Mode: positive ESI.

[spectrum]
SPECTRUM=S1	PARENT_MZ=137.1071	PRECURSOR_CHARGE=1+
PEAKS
88.0218 = 4
93.0697 = 6 (C7H9+ (loss of CH4N2))
95.0726 = 5
96.0807 = 7 (C6H10N+ (loss of C2H3N))
121.0885 = 100 (C8H11N+•)
121.1012 = 18
Result: Composition C8H13N2+; not identified further. Confidence 1.00. RT = 16.8 min.
Candidates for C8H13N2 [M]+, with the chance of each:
  7% 2,4,6-trimethylpyridin-1-ium-1-amine, Cc1cc(C)[n+](N)c(C)c1
  4% Cc1ccc(C)[n+](N)c1C (in silico)
  89% other

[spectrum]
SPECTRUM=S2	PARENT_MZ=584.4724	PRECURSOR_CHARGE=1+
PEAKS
57.0700 = 25 (C4H9+)
58.0733 = 4
69.0698 = 3
71.0855 = 28 (C5H11+)
72.0888 = 6
73.0647 = 7 (C4H9O+)
83.0854 = 3
85.1011 = 17 (C6H13+)
86.1044 = 6
87.0438 = 5 (C4H7O2+)
89.0596 = 100 (C4H9O2+)
90.0629 = 19
91.0636 = 6
97.1010 = 4 (C7H13+)
107.0700 = 4
117.0910 = 6 (C6H13O2+)
130.0859 = 3
133.0858 = 47 (C6H13O3+)
134.0891 = 16
135.0900 = 5
177.1120 = 10 (C8H17O4+)
178.1156 = 8
285.2784 = 3
286.2807 = 3
373.2330 = 3
569.4522 = 17
Result: C30H66NO9+; most likely C30H62O9 as [M+NH4]+. No structure assigned. Class: Organooxygen compounds. Confidence 0.95. RT = 16.8 min.
Candidates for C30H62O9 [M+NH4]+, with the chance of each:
  50% CCCCCCCCCCCCCCOCCOCCOCCOCCOCCOCCOCCOCCO
  50% other

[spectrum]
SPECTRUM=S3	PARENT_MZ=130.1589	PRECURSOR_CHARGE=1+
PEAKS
88.1120 = 81 (C5H14N+ (loss of C3H6))
130.1590 = 100 (precursor)
Result: Composition C8H20N+; not identified further. Class: Organonitrogen compounds. Confidence 1.00. RT = 16.9 min

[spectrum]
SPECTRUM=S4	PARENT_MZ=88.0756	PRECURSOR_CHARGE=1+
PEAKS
58.0653 = 24 (C3H8N+ (loss of CH2O))
60.0809 = 10 (C3H10N+ (loss of CO))
70.0651 = 13 (C4H8N+ (loss of H2O))
71.0491 = 2 (C4H7O+ (loss of NH3))
88.0756 = 100 (precursor)
Result: C4H10NO+; most likely C4H9NO as [M+H]+. No structure assigned. Confidence 0.98. RT = 16.9 min.
Candidates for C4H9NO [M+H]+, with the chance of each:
  37% Morpholine, C1COCCN1
  17% 3,3-dimethylaziridin-2-ol, CC1(C)NC1O
  8% 1,3-dimethylaziridin-2-ol, CC1C(O)N1C
  38% other

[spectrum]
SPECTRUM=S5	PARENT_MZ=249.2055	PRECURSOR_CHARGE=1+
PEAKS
57.0700 = 14 (C4H9+)
59.0493 = 100 (C3H7O+)
115.1117 = 7 (C7H15O+)
117.0908 = 4
124.0869 = 20
173.1535 = 5 (C10H21O2+ (loss of C3H8O2))
Result: C13H29O4+; most likely C13H28O4 as [M+H]+. No structure assigned. Class: Organooxygen compounds. Confidence 0.99. RT = 17.0 min.
Candidates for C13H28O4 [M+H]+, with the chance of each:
  11% Tri(propylene glycol) butyl ether, CCCCOCC(C)OCC(C)OCC(C)O
  4% 2-[2-(2-butoxypropoxy)propoxy]propan-1-ol, CCCCOC(C)COC(C)COC(C)CO
  3% 3-[3-(3-butoxypropoxy)propoxy]propan-1-ol, CCCCOCCCOCCCOCCCO
  82% other

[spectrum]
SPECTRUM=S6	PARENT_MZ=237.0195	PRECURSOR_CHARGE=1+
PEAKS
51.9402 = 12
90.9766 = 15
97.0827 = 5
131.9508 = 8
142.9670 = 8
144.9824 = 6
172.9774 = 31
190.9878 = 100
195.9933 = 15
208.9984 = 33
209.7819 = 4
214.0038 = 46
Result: Unknown. RT = 17.0 min

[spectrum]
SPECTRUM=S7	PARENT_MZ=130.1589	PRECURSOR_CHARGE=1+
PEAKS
74.0964 = 3
88.1120 = 87 (C5H14N+ (loss of C3H6))
130.1590 = 100 (precursor)
Result: Composition C8H20N+; not identified further. Class: Organonitrogen compounds. Confidence 1.00. RT = 17.1 min

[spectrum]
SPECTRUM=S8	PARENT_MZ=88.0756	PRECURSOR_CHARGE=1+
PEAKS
58.0653 = 17 (C3H8N+ (loss of CH2O))
59.0596 = 2
60.0445 = 2 (C2H6NO+ (loss of C2H4))
60.0809 = 9 (C3H10N+ (loss of CO))
70.0651 = 13 (C4H8N+ (loss of H2O))
88.0756 = 100 (precursor)
Result: C4H10NO+; most likely C4H9NO as [M+H]+. No structure assigned. Confidence 0.98. RT = 17.1 min.
Candidates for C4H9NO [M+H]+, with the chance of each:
  37% Morpholine, C1COCCN1
  11% 3,3-dimethylaziridin-2-ol, CC1(C)NC1O
  10% 1-ethylaziridin-2-ol, CCN1CC1O
  42% other

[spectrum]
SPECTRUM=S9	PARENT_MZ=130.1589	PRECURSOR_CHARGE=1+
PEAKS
88.1120 = 85 (C5H14N+ (loss of C3H6))
130.1589 = 100 (precursor)
Result: Composition C8H20N+; not identified further. Class: Organonitrogen compounds. Confidence 1.00. RT = 17.3 min

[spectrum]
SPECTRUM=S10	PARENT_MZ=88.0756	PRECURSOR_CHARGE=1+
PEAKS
58.0653 = 15 (C3H8N+ (loss of CH2O))
59.0597 = 1
60.0445 = 3 (C2H6NO+ (loss of C2H4))
60.0809 = 6 (C3H10N+ (loss of CO))
70.0651 = 11 (C4H8N+ (loss of H2O))
88.0756 = 100 (precursor)
Result: C4H10NO+; most likely C4H9NO as [M+H]+. No structure assigned. Confidence 0.98. RT = 17.3 min.
Candidates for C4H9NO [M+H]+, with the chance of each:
  34% Morpholine, C1COCCN1
  10% 1-ethylaziridin-2-ol, CCN1CC1O
  3% [(2S,3S)-3-methylaziridin-2-yl]methanol, CC1NC1CO (in silico)
  53% other

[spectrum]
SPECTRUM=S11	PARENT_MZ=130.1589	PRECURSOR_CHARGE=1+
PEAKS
74.0964 = 3
88.1120 = 84 (C5H14N+ (loss of C3H6))
130.1590 = 100 (precursor)
Result: Composition C8H20N+; not identified further. Class: Organonitrogen compounds. Confidence 1.00. RT = 17.4 min

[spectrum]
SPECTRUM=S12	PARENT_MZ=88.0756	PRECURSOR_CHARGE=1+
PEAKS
58.0653 = 12 (C3H8N+ (loss of CH2O))
59.0597 = 1
60.0445 = 3 (C2H6NO+ (loss of C2H4))
60.0809 = 7 (C3H10N+ (loss of CO))
70.0651 = 10 (C4H8N+ (loss of H2O))
88.0756 = 100 (precursor)
Result: C4H10NO+; most likely C4H9NO as [M+H]+. No structure assigned. Confidence 0.98. RT = 17.5 min.
Candidates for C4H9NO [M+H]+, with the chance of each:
  30% Morpholine, C1COCCN1
  18% 3-ethylaziridin-2-ol, CCC1NC1O
  8% 1-ethylaziridin-2-ol, CCN1CC1O
  7% Dimethylacetamide, CC(=O)N(C)C
  37% other

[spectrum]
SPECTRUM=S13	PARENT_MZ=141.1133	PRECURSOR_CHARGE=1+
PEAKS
85.0760 = 58 (C4H9N2+ (loss of C2H4N2))
86.9383 = 9
98.0712 = 22 (C4H8N3+ (loss of C2H5N))
112.0868 = 100 (C5H10N3+ (loss of CH3N))
116.9717 = 34
141.1134 = 97 (precursor)
Result: C6H13N4+; most likely C6H12N4 as [M+H]+. No structure assigned. Confidence 0.91. RT = 17.5 min.
Candidates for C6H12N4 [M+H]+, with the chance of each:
  43% 1,3,5,7-tetrazatricyclo[5.1.1.13,5]decane, C1N2CN1CN1CN(C1)C2
  35% Methenamine, C1N2CN3CN1CN(C2)C3
  7% 1,3,5-triazatricyclo[3.3.1.03,7]nonan-7-amine, NC12CN3CN(CN1C3)C2
  15% other

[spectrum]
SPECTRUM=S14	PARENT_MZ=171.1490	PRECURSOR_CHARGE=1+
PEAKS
55.0545 = 5 (C4H7+)
57.0700 = 4 (C4H9+)
69.0699 = 3
72.0443 = 58 (C3H6NO+ (loss of C6H13N))
72.9370 = 5
73.0282 = 3
75.9820 = 2
83.0854 = 15 (C6H11+ (loss of C3H8N2O))
88.9524 = 4
89.0708 = 75 (C3H9N2O+ (loss of C6H10))
93.0698 = 4 (C7H9+ (loss of C2H10N2O))
97.0075 = 4
107.0855 = 5 (C8H11+ (loss of CH8N2O))
111.0804 = 3 (C7H11O+ (loss of C2H8N2))
125.0961 = 4 (C8H13O+ (loss of CH6N2))
129.9788 = 4
130.0081 = 3
135.0802 = 3
146.9616 = 3
147.9693 = 4
147.9896 = 3
148.0181 = 6
153.0908 = 5
171.1491 = 100 (precursor)
Result: C9H19N2O+; most likely C9H18N2O as [M+H]+. No structure assigned. Confidence 0.90. RT = 17.5 min.
Candidates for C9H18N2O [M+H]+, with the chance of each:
  24% 3-Cyclohexyl-1,1-dimethylurea, CN(C)C(=O)NC1CCCCC1
  76% other

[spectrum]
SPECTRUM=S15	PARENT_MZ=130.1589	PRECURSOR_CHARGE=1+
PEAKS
88.1120 = 90 (C5H14N+ (loss of C3H6))
97.0076 = 4
130.1589 = 100 (precursor)
Result: Composition C8H20N+; not identified further. Class: Organonitrogen compounds. Confidence 1.00. RT = 17.6 min

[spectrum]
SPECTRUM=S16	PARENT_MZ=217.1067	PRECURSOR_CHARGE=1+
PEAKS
55.0544 = 8 (C4H7+)
83.0490 = 18 (C5H7O+)
89.0231 = 4
89.0595 = 13 (C4H9O2+)
101.0597 = 19 (C5H9O2+)
111.0440 = 60 (C6H7O2+)
113.0595 = 4 (C6H9O2+)
127.0753 = 5 (C7H11O2+ (loss of C3H6O3))
129.0545 = 25 (C6H9O3+ (loss of C4H8O2))
147.0650 = 3
155.0701 = 100 (C8H11O3+ (loss of C2H6O2))
173.0807 = 97 (C8H13O4+ (loss of C2H4O))
199.0963 = 12 (C10H15O4+ (loss of H2O))
204.2203 = 3
217.1067 = 86 (precursor)
Result: Composition C10H17O5+; not identified further. Confidence 0.99. RT = 17.6 min

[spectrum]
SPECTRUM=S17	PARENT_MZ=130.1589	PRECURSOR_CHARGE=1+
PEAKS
88.1120 = 93 (C5H14N+ (loss of C3H6))
97.0075 = 6
130.1590 = 100 (precursor)
Result: Composition C8H20N+; not identified further. Class: Organonitrogen compounds. Confidence 1.00. RT = 17.8 min

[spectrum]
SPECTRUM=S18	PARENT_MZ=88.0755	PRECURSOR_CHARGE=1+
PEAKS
58.0653 = 7 (C3H8N+ (loss of CH2O))
59.0596 = 6
60.0445 = 3 (C2H6NO+ (loss of C2H4))
60.0809 = 6 (C3H10N+ (loss of CO))
70.0651 = 11 (C4H8N+ (loss of H2O))
71.9199 = 1
88.0756 = 100 (precursor)
Result: C4H10NO+; most likely C4H9NO as [M+H]+. No structure assigned. Confidence 0.98. RT = 17.8 min.
Candidates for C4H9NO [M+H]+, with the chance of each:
  14% Butyramide, CCCC(N)=O
  6% Isobutyramide, CC(C)C(N)=O
  5% Morpholine, C1COCCN1
  4% 3-ethylaziridin-2-ol, CCC1NC1O
  71% other

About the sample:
Species: Komagataella phaffii
Mass spectrometer: Q Exactive HF
Method: reverse phase, positive mode, DDA, Q Exactive HF
Project: Komagataella phaffii metabolites RP ACN
